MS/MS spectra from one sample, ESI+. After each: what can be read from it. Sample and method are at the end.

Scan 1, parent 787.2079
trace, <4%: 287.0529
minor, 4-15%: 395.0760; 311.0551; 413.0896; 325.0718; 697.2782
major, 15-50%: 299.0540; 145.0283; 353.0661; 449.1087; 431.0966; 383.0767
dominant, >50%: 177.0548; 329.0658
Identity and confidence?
Main product ions: 329.0658 C17H13O7+, 299.0540 C16H11O6+, 177.0548 C10H9O3+. [M+H]+ of C37H38O19: COc1cc(C=CC(=O)OCC2OC(OC3C(c4c(O)cc5oc(-c6ccc(O)c(O)c6)cc(=O)c5c4O)OC(CO)C(O)C3O)C(O)C(O)C2O)ccc1O, or an isomer much like it. Likely class: Flavonoids. (p = 0.99). Retention time: 2.5 min.
Structure candidates for C37H38O19 [M+H]+, most likely first: COc1cc(C=CC(=O)OCC2OC(OC3C(c4c(O)cc5oc(-c6ccc(O)c(O)c6)cc(=O)c5c4O)OC(CO)C(O)C3O)C(O)C(O)C2O)ccc1O: 19% | 7-O-(6-feruoylglucosyl)isoorientin, COc1cc(C=CC(=O)OCC2OC(Oc3cc4oc(-c5ccc(O)c(O)c5)cc(=O)c4c(O)c3C3OC(CO)C(O)C(O)C3O)C(O)C(O)C2O)ccc1O: 8% | none of these: 73%

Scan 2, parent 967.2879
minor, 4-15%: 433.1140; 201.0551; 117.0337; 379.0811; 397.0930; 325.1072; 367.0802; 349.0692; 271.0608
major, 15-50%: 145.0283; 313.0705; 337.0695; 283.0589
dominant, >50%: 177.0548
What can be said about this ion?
No confident match or formula. Retention time: 2.7 min.

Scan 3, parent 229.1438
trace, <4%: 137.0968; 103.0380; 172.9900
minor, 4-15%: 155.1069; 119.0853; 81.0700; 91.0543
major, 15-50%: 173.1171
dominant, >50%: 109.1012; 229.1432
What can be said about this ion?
Likely formula C12H20O4 ([M+H]+, ion C12H21O4+). (p = 0.75). Retention time: 2.7 min.

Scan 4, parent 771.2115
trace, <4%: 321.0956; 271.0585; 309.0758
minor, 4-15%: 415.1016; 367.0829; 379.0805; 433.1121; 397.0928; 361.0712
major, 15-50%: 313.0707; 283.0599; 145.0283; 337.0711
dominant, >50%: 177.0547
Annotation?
The ion is C37H39O18+. Likely class: Flavonoids. (p = 1.00). Retention time: 2.7 min.

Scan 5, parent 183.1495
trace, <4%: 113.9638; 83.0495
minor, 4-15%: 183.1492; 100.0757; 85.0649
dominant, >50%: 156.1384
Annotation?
Likely formula C10H18N2O ([M+H]+, ion C10H19N2O+). (p = 0.99). Retention time: 2.8 min.

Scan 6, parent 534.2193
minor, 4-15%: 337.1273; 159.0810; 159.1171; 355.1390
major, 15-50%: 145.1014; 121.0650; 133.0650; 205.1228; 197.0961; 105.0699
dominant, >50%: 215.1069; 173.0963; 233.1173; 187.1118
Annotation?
Likely formula C23H32O13 ([M+NH4]+, ion C23H36NO13+). (p = 1.00). Retention time: 2.9 min.

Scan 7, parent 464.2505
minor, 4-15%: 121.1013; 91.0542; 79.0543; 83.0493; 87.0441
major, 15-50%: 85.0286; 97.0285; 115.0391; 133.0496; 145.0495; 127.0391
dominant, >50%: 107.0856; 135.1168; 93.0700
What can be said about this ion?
Fragment formulas: 135.1168 C10H15+, 107.0856 C8H11+, 93.0700 C7H9+, 85.0286 C4H5O2+. C21H34O10, [M+NH4]+: CC1(C)C2CC=C(COC3OC(COC4OCC(O)(CO)C4O)C(O)C(O)C3O)C1C2 or an isomer (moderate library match). The spectrum does not separate it from [(1S,5R)-6,6-Dimethylbicyclo[3.1.1]hept-2-en-2-yl]methyl 6-O-alpha-L-arabinopyranosyl-beta-D-glucopyranoside (CC1(C)C2CC=C(COC3OC(COC4OCC(O)C(O)C4O)C(O)C(O)C3O)C1C2). (Lipids and lipid-like molecules > Prenol lipids). Retention time: 3.0 min.

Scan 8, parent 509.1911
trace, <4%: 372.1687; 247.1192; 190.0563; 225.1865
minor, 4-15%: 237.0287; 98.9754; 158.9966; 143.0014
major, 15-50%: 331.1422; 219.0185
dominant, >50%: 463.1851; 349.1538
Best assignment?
No annotation. Retention time: 3.1 min.

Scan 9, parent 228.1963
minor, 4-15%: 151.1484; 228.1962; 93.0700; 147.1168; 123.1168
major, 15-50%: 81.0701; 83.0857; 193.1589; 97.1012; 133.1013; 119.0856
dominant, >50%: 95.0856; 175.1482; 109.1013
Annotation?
Peaks explained: 175.1482 C13H19+, 109.1013 C8H13+, 95.0856 C7H11+, 81.0701 C6H9+. The ion is C13H26NO2+. Likely class: Fatty Acyls. (p = 1.00). Retention time: 4.1 min.

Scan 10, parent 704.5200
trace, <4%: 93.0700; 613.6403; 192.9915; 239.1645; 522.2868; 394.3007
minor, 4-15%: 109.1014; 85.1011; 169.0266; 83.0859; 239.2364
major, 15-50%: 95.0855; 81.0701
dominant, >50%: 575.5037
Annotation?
The ion is C38H75NO8P+. Likely class: Glycerophospholipids. (p = 1.00). Retention time: 4.8 min.

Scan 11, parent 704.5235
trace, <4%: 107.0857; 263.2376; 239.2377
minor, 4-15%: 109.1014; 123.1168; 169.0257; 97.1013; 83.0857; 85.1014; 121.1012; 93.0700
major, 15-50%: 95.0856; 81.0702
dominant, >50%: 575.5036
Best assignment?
Peaks explained: 575.5036 C37H67O4+, 95.0856 C7H11+. The ion is C38H75NO8P+. Likely class: Glycerophospholipids. (p = 1.00). Retention time: 4.9 min.

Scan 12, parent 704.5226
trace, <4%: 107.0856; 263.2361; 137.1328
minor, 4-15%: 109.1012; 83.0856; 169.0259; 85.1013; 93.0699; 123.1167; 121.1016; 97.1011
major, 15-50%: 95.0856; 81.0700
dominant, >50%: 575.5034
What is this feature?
The ion is C38H75NO8P+. Likely class: Glycerophospholipids. (p = 1.00). Retention time: 5.0 min.

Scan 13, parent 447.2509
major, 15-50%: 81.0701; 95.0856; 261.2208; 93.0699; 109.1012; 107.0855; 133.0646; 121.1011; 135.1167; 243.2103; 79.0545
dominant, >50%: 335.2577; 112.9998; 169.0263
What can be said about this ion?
Likely formula C22H39O7P ([M+H]+, ion C22H40O7P+). Likely class: Glycerophospholipids. (p = 0.97). Retention time: 5.1 min.
Structure candidates for C22H39O7P [M+H]+, most likely first: CCC=CCC=CCC=CCCCCCCCC(=O)OCC(O)COP(=O)(O)OC (in silico): 11% | CCC=CCC=CCC=CCCCCCCCC(=O)OC(CO)COP(=O)(O)OC (in silico): 4% | none of these: 85%

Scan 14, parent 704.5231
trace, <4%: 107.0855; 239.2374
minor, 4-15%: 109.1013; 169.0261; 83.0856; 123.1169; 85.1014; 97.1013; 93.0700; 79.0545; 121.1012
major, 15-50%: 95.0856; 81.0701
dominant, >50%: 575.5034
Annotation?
The ion is C38H75NO8P+. Likely class: Glycerophospholipids. (p = 1.00). Retention time: 5.1 min.

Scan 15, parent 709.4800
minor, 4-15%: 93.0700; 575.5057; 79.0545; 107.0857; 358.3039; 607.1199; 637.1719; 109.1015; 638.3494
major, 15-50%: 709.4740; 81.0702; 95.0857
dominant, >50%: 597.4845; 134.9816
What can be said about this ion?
Likely formula C38H71O8P ([M+Na]+, ion C38H71NaO8P+). Likely class: Glycerophospholipids. (p = 0.96). Retention time: 5.1 min.
Structure candidates for C38H71O8P [M+Na]+, most likely first: CCCCCC=CCC=CCCCCCCCC(=O)OC(COC(=O)CCCCCCCCCCCCCCC)COP(=O)(O)OC: 30% | CCCCCC=CCC=CCCCCCCCC(=O)OCC(COP(=O)(O)OC)OC(=O)CCCCCCCCCCCCCCC (in silico): 5% | CCCCCCC=CCC=CCCCCCCCC(=O)OC(COC(=O)CCCCCCCCCCCCCC)COP(=O)(O)OC: 4% | CCCCCC=CCC=CCCCCCCCCCC(=O)OC(COC(=O)CCCCCCCCCCCCC)COP(=O)(O)OC: 3% | none of these: 58%

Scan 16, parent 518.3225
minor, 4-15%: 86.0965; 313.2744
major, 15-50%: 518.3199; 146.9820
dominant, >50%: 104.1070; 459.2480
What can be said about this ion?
C24H50NO7P, seen as [M+Na]+: LPC 16:0. (lysophosphatidylcholine). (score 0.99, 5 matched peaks). Retention time: 5.1 min.

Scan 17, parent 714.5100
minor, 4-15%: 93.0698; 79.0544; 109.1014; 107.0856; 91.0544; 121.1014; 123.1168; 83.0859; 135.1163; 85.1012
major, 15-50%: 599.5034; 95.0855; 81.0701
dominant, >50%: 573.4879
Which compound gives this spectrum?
Assigned ions: 573.4879 C37H65O4+, 109.1014 C8H13+, 95.0855 C7H11+, 93.0698 C7H9+, 81.0701 C6H9+, 79.0544 C6H7+. Fragments are those of a phosphatidylethanolamine. Mass fits PE 34:3, C39H72NO8P, as [M+H]+. Only the total of carbons and double bonds is known. Retention time: 5.2 min.

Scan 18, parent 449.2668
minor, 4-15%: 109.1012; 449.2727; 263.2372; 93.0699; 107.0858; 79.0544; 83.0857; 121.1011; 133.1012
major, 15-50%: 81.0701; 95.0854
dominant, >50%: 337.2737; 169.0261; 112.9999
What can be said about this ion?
Assigned ions: 337.2737 C21H37O3+, 169.0261 C4H10O5P+, 112.9999 CH6O4P+, 109.1012 C8H13+, 95.0854 C7H11+, 81.0701 C6H9+. Likely formula C22H41O7P ([M+H]+, ion C22H42O7P+). Likely class: Glycerophospholipids. (p = 0.96). Retention time: 5.2 min.
Structure candidates for C22H41O7P [M+H]+, most likely first: CCCCCC=CCC=CCCCCCCCC(=O)OCC(O)COP(=O)(O)OC: 44% | CCCCCC=CCC=CCCCCCCCC(=O)OC(CO)COP(=O)(O)OC (in silico): 5% | none of these: 51%

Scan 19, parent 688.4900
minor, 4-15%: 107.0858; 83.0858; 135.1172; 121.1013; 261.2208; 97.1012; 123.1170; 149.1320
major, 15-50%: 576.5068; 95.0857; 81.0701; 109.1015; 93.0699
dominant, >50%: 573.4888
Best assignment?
Assigned ions: 95.0857 C7H11+, 81.0701 C6H9+. The ion is C37H71NO8P+. Likely class: Glycerophospholipids. (p = 0.98). Retention time: 5.2 min.

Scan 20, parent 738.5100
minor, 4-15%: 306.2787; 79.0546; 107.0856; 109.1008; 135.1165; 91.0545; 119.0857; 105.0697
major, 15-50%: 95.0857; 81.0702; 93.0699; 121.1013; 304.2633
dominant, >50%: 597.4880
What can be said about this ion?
Peaks explained: 95.0857 C7H11+, 93.0699 C7H9+, 81.0702 C6H9+. PE 36:5, C41H72NO8P, [M+H]+; phosphatidylethanolamine by its class-specific fragments. Retention time: 5.2 min.

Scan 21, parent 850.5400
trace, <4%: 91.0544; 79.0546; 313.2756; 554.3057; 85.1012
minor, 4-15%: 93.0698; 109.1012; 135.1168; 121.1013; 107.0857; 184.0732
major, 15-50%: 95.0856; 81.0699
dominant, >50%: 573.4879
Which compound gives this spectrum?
Fragment formulas: 573.4879 C37H65O4+, 95.0856 C7H11+, 81.0699 C6H9+. Likely formula C43H77O13P ([M+NH4]+, ion C43H81NO13P+). Likely class: Glycerophospholipids. (p = 0.98). Retention time: 5.2 min.

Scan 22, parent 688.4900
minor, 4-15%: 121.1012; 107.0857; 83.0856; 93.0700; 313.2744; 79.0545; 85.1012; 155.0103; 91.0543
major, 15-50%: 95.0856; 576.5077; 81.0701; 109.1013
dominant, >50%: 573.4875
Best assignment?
Fragments: 109.1013 C8H13+, 95.0856 C7H11+, 81.0701 C6H9+. The ion is C37H71NO8P+. Likely class: Glycerophospholipids. (p = 0.98). Retention time: 5.2 min.

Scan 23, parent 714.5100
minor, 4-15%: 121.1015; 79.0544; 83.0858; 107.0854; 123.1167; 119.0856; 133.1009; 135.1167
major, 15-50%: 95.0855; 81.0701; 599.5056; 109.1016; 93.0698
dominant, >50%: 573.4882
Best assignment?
PE 34:3, C39H72NO8P, [M+H]+; phosphatidylethanolamine by its class-specific fragments. Retention time: 5.3 min.

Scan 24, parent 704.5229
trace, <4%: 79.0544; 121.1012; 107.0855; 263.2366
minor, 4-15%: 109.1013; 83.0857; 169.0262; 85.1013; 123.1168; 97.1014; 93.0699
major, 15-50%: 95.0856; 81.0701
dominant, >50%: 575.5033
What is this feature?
The ion is C38H75NO8P+. Likely class: Glycerophospholipids. (p = 1.00). Retention time: 5.3 min.

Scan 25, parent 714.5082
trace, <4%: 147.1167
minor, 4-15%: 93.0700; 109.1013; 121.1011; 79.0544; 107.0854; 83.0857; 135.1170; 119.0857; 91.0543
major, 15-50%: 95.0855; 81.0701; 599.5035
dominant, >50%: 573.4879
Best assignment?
PE 34:3, C39H72NO8P, [M+H]+; phosphatidylethanolamine by its class-specific fragments. Retention time: 5.4 min.

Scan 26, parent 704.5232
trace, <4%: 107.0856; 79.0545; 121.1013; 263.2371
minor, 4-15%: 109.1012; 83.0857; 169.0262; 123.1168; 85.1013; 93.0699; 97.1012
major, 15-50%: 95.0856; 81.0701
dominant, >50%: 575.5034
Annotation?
The ion is C38H75NO8P+. Likely class: Glycerophospholipids. (p = 1.00). Retention time: 5.4 min.

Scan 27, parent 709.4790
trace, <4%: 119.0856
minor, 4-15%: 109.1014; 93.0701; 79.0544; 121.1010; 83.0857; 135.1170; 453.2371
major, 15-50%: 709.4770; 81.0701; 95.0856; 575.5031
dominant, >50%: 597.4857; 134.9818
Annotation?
Main product ions: 134.9818 CH5NaO4P+, 81.0701 C6H9+. Likely formula C38H71O8P ([M+Na]+, ion C38H71NaO8P+). Likely class: Glycerophospholipids. (p = 0.98). Retention time: 5.4 min.
Structure candidates for C38H71O8P [M+Na]+, most likely first: CCCCCC=CCC=CCCCCCCCC(=O)OC(COC(=O)CCCCCCCCCCCCCCC)COP(=O)(O)OC: 30% | CCCCCC=CCC=CCCCCCCCC(=O)OCC(COP(=O)(O)OC)OC(=O)CCCCCCCCCCCCCCC (in silico): 5% | CCCCCCC=CCC=CCCCCCCCC(=O)OC(COC(=O)CCCCCCCCCCCCCC)COP(=O)(O)OC: 4% | CCCCCC=CCC=CCCCCCCCCCC(=O)OC(COC(=O)CCCCCCCCCCCCC)COP(=O)(O)OC: 3% | none of these: 58%

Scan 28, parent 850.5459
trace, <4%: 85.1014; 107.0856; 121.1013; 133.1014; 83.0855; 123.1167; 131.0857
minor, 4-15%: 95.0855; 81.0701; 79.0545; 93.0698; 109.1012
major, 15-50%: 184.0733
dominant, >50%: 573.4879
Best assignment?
The ion is C43H81NO13P+. Likely class: Glycerophospholipids. (p = 0.99). Retention time: 5.4 min.

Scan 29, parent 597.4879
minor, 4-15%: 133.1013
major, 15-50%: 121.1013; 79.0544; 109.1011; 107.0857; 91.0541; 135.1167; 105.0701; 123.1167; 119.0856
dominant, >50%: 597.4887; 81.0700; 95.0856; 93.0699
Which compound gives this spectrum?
Main product ions: 121.1013 C9H13+, 109.1011 C8H13+, 95.0856 C7H11+, 93.0699 C7H9+, 81.0700 C6H9+, 79.0544 C6H7+. Ion formula probably C39H65O4+. Retention time: 5.4 min.

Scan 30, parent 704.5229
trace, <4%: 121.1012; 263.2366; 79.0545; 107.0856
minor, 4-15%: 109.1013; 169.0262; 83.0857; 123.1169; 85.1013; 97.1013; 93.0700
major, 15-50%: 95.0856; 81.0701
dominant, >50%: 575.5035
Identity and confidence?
The ion is C38H75NO8P+. Likely class: Glycerophospholipids. (p = 1.00). Retention time: 5.5 min.

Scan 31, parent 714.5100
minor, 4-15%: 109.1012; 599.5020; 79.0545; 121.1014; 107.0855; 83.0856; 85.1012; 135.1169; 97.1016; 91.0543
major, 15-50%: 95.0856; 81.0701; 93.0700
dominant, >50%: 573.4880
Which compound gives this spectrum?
phosphatidylethanolamine; PE 34:3; C39H72NO8P; [M+H]+. Retention time: 5.5 min.

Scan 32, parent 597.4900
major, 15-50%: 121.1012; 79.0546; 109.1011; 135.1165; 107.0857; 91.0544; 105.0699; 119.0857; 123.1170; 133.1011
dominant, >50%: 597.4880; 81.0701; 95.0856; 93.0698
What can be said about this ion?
Ion formula probably C39H65O4+. Retention time: 5.5 min.

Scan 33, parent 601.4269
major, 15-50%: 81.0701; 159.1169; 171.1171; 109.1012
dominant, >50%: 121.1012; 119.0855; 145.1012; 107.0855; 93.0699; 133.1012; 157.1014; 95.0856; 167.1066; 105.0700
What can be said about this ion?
The ion is C40H57O4+. Likely class: Prenol lipids. (p = 1.00). Retention time: 5.5 min.

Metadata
Sample origin: Cucumis melo
MS platform: q-exactive
This injection: treatment: seed bacterization with Bacillus subtilis 3610; material: stem; time: 45 days plant
Title: Bacterized plants 2 - control and 3610
Tags: Bacillus, melon
Repository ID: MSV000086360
